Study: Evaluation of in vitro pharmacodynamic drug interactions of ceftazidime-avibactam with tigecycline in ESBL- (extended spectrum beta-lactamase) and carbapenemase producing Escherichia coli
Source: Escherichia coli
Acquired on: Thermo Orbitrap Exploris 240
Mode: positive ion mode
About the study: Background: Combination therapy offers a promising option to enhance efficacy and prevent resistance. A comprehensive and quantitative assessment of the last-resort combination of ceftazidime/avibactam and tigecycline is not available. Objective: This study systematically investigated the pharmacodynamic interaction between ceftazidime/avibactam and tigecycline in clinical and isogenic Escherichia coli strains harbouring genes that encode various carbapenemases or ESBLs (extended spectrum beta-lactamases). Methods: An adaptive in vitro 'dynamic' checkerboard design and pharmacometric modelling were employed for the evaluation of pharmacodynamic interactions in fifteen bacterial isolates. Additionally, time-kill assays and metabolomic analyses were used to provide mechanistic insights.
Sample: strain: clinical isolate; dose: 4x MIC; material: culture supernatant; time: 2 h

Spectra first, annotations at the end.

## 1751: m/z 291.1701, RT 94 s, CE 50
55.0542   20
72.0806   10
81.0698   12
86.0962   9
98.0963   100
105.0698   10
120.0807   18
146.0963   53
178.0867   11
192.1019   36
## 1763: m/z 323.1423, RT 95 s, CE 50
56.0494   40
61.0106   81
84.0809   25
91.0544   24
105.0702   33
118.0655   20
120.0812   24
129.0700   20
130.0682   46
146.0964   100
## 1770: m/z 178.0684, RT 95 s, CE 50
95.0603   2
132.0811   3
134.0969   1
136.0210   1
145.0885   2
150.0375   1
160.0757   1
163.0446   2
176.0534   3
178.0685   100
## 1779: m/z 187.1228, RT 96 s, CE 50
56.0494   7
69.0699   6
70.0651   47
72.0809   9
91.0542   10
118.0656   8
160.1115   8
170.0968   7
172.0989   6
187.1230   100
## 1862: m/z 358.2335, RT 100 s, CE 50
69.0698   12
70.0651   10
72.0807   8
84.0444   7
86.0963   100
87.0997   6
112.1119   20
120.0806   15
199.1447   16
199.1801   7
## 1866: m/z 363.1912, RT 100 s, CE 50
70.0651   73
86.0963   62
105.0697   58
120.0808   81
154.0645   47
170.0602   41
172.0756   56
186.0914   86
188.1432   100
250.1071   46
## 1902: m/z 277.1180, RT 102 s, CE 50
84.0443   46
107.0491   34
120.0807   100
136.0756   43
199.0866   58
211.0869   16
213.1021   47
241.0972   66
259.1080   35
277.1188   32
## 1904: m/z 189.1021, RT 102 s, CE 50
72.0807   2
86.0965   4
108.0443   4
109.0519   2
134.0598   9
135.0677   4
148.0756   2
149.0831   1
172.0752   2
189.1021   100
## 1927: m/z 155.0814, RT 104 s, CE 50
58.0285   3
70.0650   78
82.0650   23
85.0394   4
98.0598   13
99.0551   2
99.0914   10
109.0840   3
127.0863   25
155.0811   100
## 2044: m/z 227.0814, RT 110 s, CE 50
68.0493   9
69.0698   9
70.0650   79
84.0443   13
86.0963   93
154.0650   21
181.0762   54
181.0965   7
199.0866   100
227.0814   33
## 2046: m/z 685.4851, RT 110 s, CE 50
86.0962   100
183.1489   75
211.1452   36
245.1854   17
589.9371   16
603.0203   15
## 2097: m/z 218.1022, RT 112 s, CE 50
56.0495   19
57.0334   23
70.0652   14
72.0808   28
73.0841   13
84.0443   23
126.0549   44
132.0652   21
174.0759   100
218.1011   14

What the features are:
1751 (291.1701): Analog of Valylphenylalanine (CC(C)C(N)C(O)=NC(Cc1ccccc1)C(=O)O); mass difference +26.0157, +C2H2. That gives C16H22N2O3 ([M+H]+). Treat the relationship as a lead only.
Assigned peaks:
  m/z 192.1019 C11H14NO2+
  m/z 146.0963 C10H12N+
  m/z 120.0807 C8H10N+
  m/z 105.0698 C8H9+
  m/z 98.0963 C6H12N+
  m/z 81.0698 C6H9+
  m/z 72.0806 C4H10N+
  m/z 55.0542 C4H7+
1763 (323.1423): C16H23N2O3S+; most likely C16H22N2O3S as [M+H]+. No structure assigned. Likely class: Carboxylic acids and derivatives.
Assigned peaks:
  m/z 146.0964 C10H12N+
  m/z 130.0682 C6H12NS+
  m/z 129.0700 C10H9+
  m/z 120.0812 C8H10N+
  m/z 118.0655 C8H8N+
  m/z 105.0702 C8H9+
  m/z 91.0544 C7H7+
  m/z 84.0809 C5H10N+
  m/z 61.0106 C2H5S+
  m/z 56.0494 C3H6N+
1770 (178.0684): The ion is C10H12NS+.
Assigned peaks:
  m/z 178.0685 C10H12NS+ (precursor)
  m/z 163.0446 C9H9NS+•
  m/z 150.0375 C8H8NS+
  m/z 145.0885 C10H11N+•
  m/z 136.0210 C7H6NS+
  m/z 134.0969 C9H12N+
  m/z 132.0811 C9H10N+
1779 (187.1228): The ion is C12H15N2+. Confidence 0.99.
Candidates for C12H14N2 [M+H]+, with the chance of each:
  2-phenyl-2-pyrrolidin-2-ylacetonitrile, N#CC(c1ccccc1)C1CCCN1, p=0.08
  2-phenyl-2-pyrrolidin-1-ylacetonitrile, N#CC(c1ccccc1)N1CCCC1, p=0.06
  3-phenyl-3a,4,5,6-tetrahydro-3H-pyrrolo[1,2-b]pyrazole, C1=NN2CCCC2C1c1ccccc1, p=0.03
  not listed, p=0.83
Assigned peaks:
  m/z 187.1230 C12H15N2+ (precursor)
  m/z 172.0989 C11H12N2+•
  m/z 170.0968 C12H12N+
  m/z 160.1115 C11H14N+
  m/z 118.0656 C8H8N+
  m/z 91.0542 C7H7+
  m/z 72.0809 C4H10N+
  m/z 70.0651 C4H8N+
  m/z 69.0699 C5H9+
  m/z 56.0494 C3H6N+
1862 (358.2335): C17H32N3O5+; most likely C17H31N3O5 as [M+H]+. No structure assigned.
Assigned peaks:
  m/z 199.1801 C11H23N2O+
  m/z 199.1447 C10H19N2O2+
  m/z 120.0806 C8H10N+
  m/z 112.1119 C7H14N+
  m/z 86.0963 C5H12N+
  m/z 84.0444 C4H6NO+
  m/z 72.0807 C4H10N+
  m/z 70.0651 C4H8N+
  m/z 69.0698 C5H9+
1866 (363.1912): Ion formula probably C19H27N2O5+. Confidence 0.82.
Assigned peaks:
  m/z 250.1071 C13H16NO4+
  m/z 188.1432 C13H18N+
  m/z 186.0914 C12H12NO+
  m/z 172.0756 C11H10NO+
  m/z 170.0602 C11H8NO+
  m/z 154.0645 C11H8N+
  m/z 120.0808 C8H10N+
  m/z 105.0697 C8H9+
  m/z 86.0963 C5H12N+
  m/z 70.0651 C4H8N+
1902 (277.1180): The ion is C14H17N2O4+.
Assigned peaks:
  m/z 277.1188 C14H17N2O4+ (precursor)
  m/z 259.1080 C14H15N2O3+
  m/z 241.0972 C14H13N2O2+
  m/z 213.1021 C13H13N2O+
  m/z 211.0869 C13H11N2O+
  m/z 199.0866 C12H11N2O+
  m/z 136.0756 C8H10NO+
  m/z 120.0807 C8H10N+
  m/z 107.0491 C7H7O+
  m/z 84.0443 C4H6NO+
1904 (189.1021): The ion is C11H13N2O+. Confidence 0.95.
Assigned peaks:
  m/z 189.1021 C11H13N2O+ (precursor)
  m/z 172.0752 C11H10NO+
  m/z 149.0831 C9H11NO+•
  m/z 148.0756 C9H10NO+
  m/z 135.0677 C8H9NO+•
  m/z 134.0598 C8H8NO+
  m/z 109.0519 C6H7NO+•
  m/z 108.0443 C6H6NO+
1927 (155.0814): Cyclo-prolylglycine, O=C1NCC(=O)N2CCCC12 or a close isomer (C7H10N2O2, [M+H]+). Likely class: Carboxylic acids and derivatives.
Candidates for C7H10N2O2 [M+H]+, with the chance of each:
  Cyclo-prolylglycine, O=C1NCC(=O)N2CCCC12, p=0.91
  not listed, p=0.09
Assigned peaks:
  m/z 155.0811 C7H11N2O2+ (precursor)
  m/z 127.0863 C6H11N2O+
  m/z 99.0914 C5H11N2+
  m/z 98.0598 C5H8NO+
  m/z 85.0394 C3H5N2O+
  m/z 82.0650 C5H8N+
  m/z 70.0650 C4H8N+
2044 (227.0814): C13H11N2O2+; most likely C13H10N2O2 as [M+H]+. No structure assigned.
Assigned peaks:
  m/z 227.0814 C13H11N2O2+ (precursor)
  m/z 199.0866 C12H11N2O+
  m/z 181.0762 C12H9N2+
  m/z 154.0650 C11H8N+
  m/z 84.0443 C4H6NO+
  m/z 68.0493 C4H6N+
2046 (685.4851): Unassigned.
2097 (218.1022): The ion is C9H16NO5+. Confidence 0.99.
Assigned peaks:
  m/z 218.1011 C9H16NO5+ (precursor)
  m/z 174.0759 C7H12NO4+
  m/z 132.0652 C5H10NO3+
  m/z 126.0549 C6H8NO2+
  m/z 84.0443 C4H6NO+
  m/z 72.0808 C4H10N+
  m/z 70.0652 C4H8N+
  m/z 57.0334 C3H5O+
  m/z 56.0495 C3H6N+
